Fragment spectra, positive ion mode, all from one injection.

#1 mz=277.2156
277.2158  100 C18H29O2+ (precursor), 163.1481  9 C12H19+, 161.1324  9 C12H17+, 149.1325  17 C11H17+, 147.1167  11 C11H15+, 135.1168  26 C10H15+, 133.1011  9 C10H13+, 121.1012  22 C9H13+, 119.0855  10 C9H11+, 109.1012  10 C8H13+, 107.0855  29 C8H11+, 105.0699  10 C8H9+, 95.0854  18 C7H11+, 93.0699  42 C7H9+, 81.0700  22 C6H9+, 79.0544  18 C6H7+, 69.0701  10 C5H9+, 67.0545  18 C5H7+
Assignment: The ion is C18H29O2+. RT = 5.6 min

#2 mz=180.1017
180.1019  100 C10H14NO2+ (precursor), 163.0391  1, 162.0909  6 C10H12NO+, 159.1508  2, 138.0915  11 C8H12NO+, 137.0585  1, 136.1123  3 C9H14N+, 134.0963  3 C9H12N+, 134.0126  1, 121.0889  7 C8H11N+•, 121.0651  1 C8H9O+, 120.0808  14 C8H10N+, 110.0967  1 C7H12N+, 97.9912  1, 95.0488  1 C6H7O+, 93.0698  1 C7H9+, 89.9752  1, 56.9653  1
Assignment: The ion is C10H14NO2+. RT = 4.0 min

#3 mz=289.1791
289.1797  97 C18H25O3+ (precursor), 271.1689  100 C18H23O2+, 257.1903  24, 243.1741  47 C17H23O+, 225.1639  69 C17H21+, 215.1797  28 C16H23+, 201.1633  35 C15H21+, 199.1483  35 C15H19+, 169.0859  23 C9H13O3+, 159.1170  34 C12H15+, 147.1168  50 C11H15+, 145.1011  35 C11H13+, 133.1011  35 C10H13+, 123.0806  28 C8H11O+, 121.1010  41 C9H13+, 119.0856  28 C9H11+, 107.0856  40 C8H11+, 93.0698  24 C7H9+
Assignment: The ion is C18H25O3+. RT = 4.9 min.
Possible structures for C18H24O3 [M+H]+ (probability): CC12CCC3C(CC(=O)C4=CCCCC43C)C1COC2=O 0.06; CC1C=C2C3C(CCC2(C)C)OC(=O)C32CCC(=O)C12C 0.04; other 0.90

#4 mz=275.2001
275.2003  100 C18H27O2+ (precursor), 257.1912  4, 229.1941  4 C17H25+, 149.0958  5 C10H13O+, 147.1169  22 C11H15+, 145.1011  6 C11H13+, 133.1009  26 C10H13+, 131.0854  5 C10H11+, 121.1011  6 C9H13+, 119.0855  19 C9H11+, 117.0703  6 C9H9+, 109.1007  5 C8H13+, 105.0699  20 C8H9+, 95.0854  6 C7H11+, 93.0698  5 C7H9+, 91.0541  11 C7H7+, 81.0701  6 C6H9+, 67.0546  6 C5H7+
Assignment: The ion is C18H27O2+. Class: Fatty Acyls. RT = 6.3 min

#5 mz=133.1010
133.1011  100 C10H13+ (precursor), 131.0856  9, 118.0781  2, 106.0726  2, 105.0699  61 C8H9+, 92.9003  2, 91.0541  24 C7H7+, 79.0545  2
Assignment: The ion is C10H13+. RT = 5.0 min

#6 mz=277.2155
277.2158  100 C18H29O2+ (precursor), 259.1697  9, 241.1946  8 C18H25+, 163.1473  8 C12H19+, 149.1322  9 C11H17+, 135.1168  22 C10H15+, 133.1011  9 C10H13+, 121.1012  28 C9H13+, 119.0857  8 C9H11+, 109.1012  10 C8H13+, 107.0856  29 C8H11+, 95.0856  25 C7H11+, 93.0699  45 C7H9+, 91.9122  8, 81.0699  27 C6H9+, 79.0545  27 C6H7+, 69.0702  9 C5H9+, 67.0545  13 C5H7+
Assignment: The ion is C18H29O2+. Class: Fatty Acyls. RT = 4.7 min

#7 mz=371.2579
371.2580  42 C24H35O3+ (precursor), 353.2475  16 C24H33O2+, 335.2368  7 C24H31O+, 326.2555  9, 325.2523  100 C23H33O+, 307.2417  13 C23H31+, 213.1637  10 C16H21+, 211.1478  8 C16H19+, 199.1483  10 C15H19+, 197.1323  7 C15H17+, 165.1275  8 C11H17O+, 161.1325  12 C12H17+, 159.1172  9 C12H15+, 147.1168  94 C11H15+, 145.1011  35 C11H13+, 133.1010  6 C10H13+, 119.0856  6 C9H11+, 105.0698  7 C8H9+
Assignment: The ion is C24H35O3+. Class: Steroids and steroid derivatives. RT = 5.5 min

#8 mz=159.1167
159.1168  100 C12H15+ (precursor), 144.0933  8 C11H12+•, 135.9702  5, 131.9739  2, 131.0854  16 C10H11+, 129.0696  3 C10H9+, 128.0601  1, 119.0854  2 C9H11+, 117.9594  8, 117.0698  14 C9H9+, 105.0698  5 C8H9+, 76.9331  3, 67.0545  1 C5H7+, 54.9227  1
Assignment: The ion is C12H15+. RT = 6.4 min

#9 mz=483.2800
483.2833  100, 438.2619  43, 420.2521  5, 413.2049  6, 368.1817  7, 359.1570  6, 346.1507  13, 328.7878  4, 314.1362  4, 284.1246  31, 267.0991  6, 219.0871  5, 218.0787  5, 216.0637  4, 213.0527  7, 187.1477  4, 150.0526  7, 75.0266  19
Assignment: Unassigned. RT = 4.7 min

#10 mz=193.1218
193.1222  17 C12H17O2+ (precursor), 175.1479  13, 175.1114  10 C12H15O+, 157.1011  4, 147.1169  33 C11H15+, 135.0440  32 C8H7O2+, 133.1011  100 C10H13+, 133.0649  8 C9H9O+, 119.0853  21 C9H11+, 107.0856  4 C8H11+, 105.0698  24 C8H9+, 99.0438  16 C5H7O2+, 95.0855  11 C7H11+, 93.0699  9 C7H9+, 91.0541  4 C7H7+, 81.0700  9 C6H9+, 58.0656  10, 55.0547  7 C4H7+
Assignment: The ion is C12H17O2+. RT = 4.5 min

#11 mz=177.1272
177.1274  100 C12H17O+ (precursor), 159.1172  20 C12H15+, 149.1327  12 C11H17+, 145.0282  12, 135.1165  18 C10H15+, 133.1013  17 C10H13+, 131.0856  5 C10H11+, 121.1012  40 C9H13+, 119.0490  6 C8H7O+, 117.0699  6 C9H9+, 107.0854  41 C8H11+, 105.0697  5 C8H9+, 95.0856  23 C7H11+, 93.0700  28 C7H9+, 81.0701  21 C6H9+, 79.0544  11 C6H7+, 69.0701  5 C5H9+, 67.0546  6 C5H7+
Assignment: The ion is C12H17O+. RT = 5.0 min

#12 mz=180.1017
180.1019  100 C10H14NO2+ (precursor), 162.0916  5 C10H12NO+, 156.9693  5, 139.9876  1, 138.9589  1, 138.0913  16 C8H12NO+, 136.1118  5 C9H14N+, 134.0966  3 C9H12N+, 134.0127  2, 121.0887  10 C8H11N+•, 120.0807  14 C8H10N+, 116.9720  3, 116.0019  2, 113.9637  1, 110.0965  3 C7H12N+, 97.9912  1, 72.9376  1, 56.9652  2
Assignment: The ion is C10H14NO2+. RT = 5.1 min

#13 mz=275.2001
275.2002  100 C18H27O2+ (precursor), 257.1895  15 C18H25O+, 239.1797  13 C18H23+, 215.1795  11 C16H23+, 161.1325  21 C12H17+, 147.1167  25 C11H15+, 145.1011  13 C11H13+, 135.1167  17 C10H15+, 133.1011  26 C10H13+, 121.1010  16 C9H13+, 119.0855  22 C9H11+, 109.1011  14 C8H13+, 107.0855  17 C8H11+, 105.0698  16 C8H9+, 95.0854  22 C7H11+, 93.0698  15 C7H9+, 91.0541  11 C7H7+, 81.0700  17 C6H9+
Assignment: The ion is C18H27O2+. Class: Fatty Acyls. RT = 5.7 min

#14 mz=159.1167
159.1169  100 C12H15+ (precursor), 144.0932  13 C11H12+•, 135.9701  4, 131.9740  3, 131.0855  17 C10H11+, 129.0701  2 C10H9+, 119.0860  2 C9H11+, 117.9592  16, 117.0698  13 C9H9+, 105.0698  8 C8H9+, 102.0915  2, 91.0540  2 C7H7+, 87.0937  2, 76.9331  4, 57.0337  1
Assignment: The ion is C12H15+. RT = 5.2 min

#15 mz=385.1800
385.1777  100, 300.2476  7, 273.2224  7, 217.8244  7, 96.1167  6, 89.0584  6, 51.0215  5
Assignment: No confident match or formula. RT = 3.8 min

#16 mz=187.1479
187.1482  100 C14H19+ (precursor), 172.1249  2, 159.1172  21 C12H15+, 145.1012  57 C11H13+, 131.0858  22 C10H11+, 119.0854  9 C9H11+, 117.0699  6 C9H9+, 109.1010  11 C8H13+, 105.0697  6 C8H9+, 88.0215  6, 81.0701  7 C6H9+, 67.0545  11 C5H7+, 57.0702  2
Assignment: The ion is C14H19+. RT = 6.3 min

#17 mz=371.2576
371.2580  100 C24H35O3+ (precursor), 353.2474  86 C24H33O2+, 335.2365  36 C24H31O+, 177.1277  13 C12H17O+, 175.1117  15 C12H15O+, 173.1327  10 C13H17+, 159.1171  25 C12H15+, 157.1013  17 C12H13+, 147.1167  18 C11H15+, 145.1009  18 C11H13+, 135.1169  12 C10H15+, 133.1013  14 C10H13+, 119.0854  11 C9H11+, 109.1012  13 C8H13+, 107.0855  20 C8H11+, 105.0697  11 C8H9+, 95.0856  14 C7H11+, 81.0701  14 C6H9+
Assignment: The ion is C24H35O3+. Class: Steroids and steroid derivatives. RT = 4.9 min

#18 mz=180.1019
180.1019  100 C10H14NO2+ (precursor), 163.1119  1, 162.0910  4 C10H12NO+, 138.0912  17 C8H12NO+, 137.0600  2 C8H9O2+, 136.1125  4 C9H14N+, 135.9547  1, 134.0963  2 C9H12N+, 134.0125  1, 121.0885  9 C8H11N+•, 120.0882  2, 120.0808  13 C8H10N+, 120.0182  1, 119.0854  1 C9H11+, 110.0966  2 C7H12N+, 104.0794  1, 81.0697  1 C6H9+, 56.9651  1
Assignment: The ion is C10H14NO2+. RT = 3.4 min

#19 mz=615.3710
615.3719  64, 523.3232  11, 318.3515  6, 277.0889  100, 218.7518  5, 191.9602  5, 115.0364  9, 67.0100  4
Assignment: Not annotated. RT = 6.0 min

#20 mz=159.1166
159.1168  100 C12H15+ (precursor), 145.9265  2, 144.0933  4 C11H12+•, 135.9701  3, 131.9739  3, 131.0853  26 C10H11+, 117.9593  20, 117.0697  20 C9H9+, 105.0698  4 C8H9+, 102.0915  2, 76.9332  3, 69.0640  2, 67.0543  2 C5H7+, 64.8992  1
Assignment: The ion is C12H15+. RT = 5.8 min

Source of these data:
Species: Mus musculus
Mass spectrometer: Q Exactive
Study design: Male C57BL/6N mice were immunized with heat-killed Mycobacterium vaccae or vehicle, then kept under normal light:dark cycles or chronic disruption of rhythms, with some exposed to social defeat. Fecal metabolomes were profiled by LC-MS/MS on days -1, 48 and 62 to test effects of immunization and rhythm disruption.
Sample: setting: chronic disruption of rhythms; strain: C57BL/6N; method: C18 reverse phase, positive mode, Q Exactive; latitude and longitude as deposited: 40.10 N, 107.25 W; social defeat: SD; treatment: heat-killed Mycobacterium vaccae immunization (vs vehicle); time: day 48; material: feces
Dataset: ONR Primary - Stool
Tags: GNPS, stool, sleep, metabolomics
Accession: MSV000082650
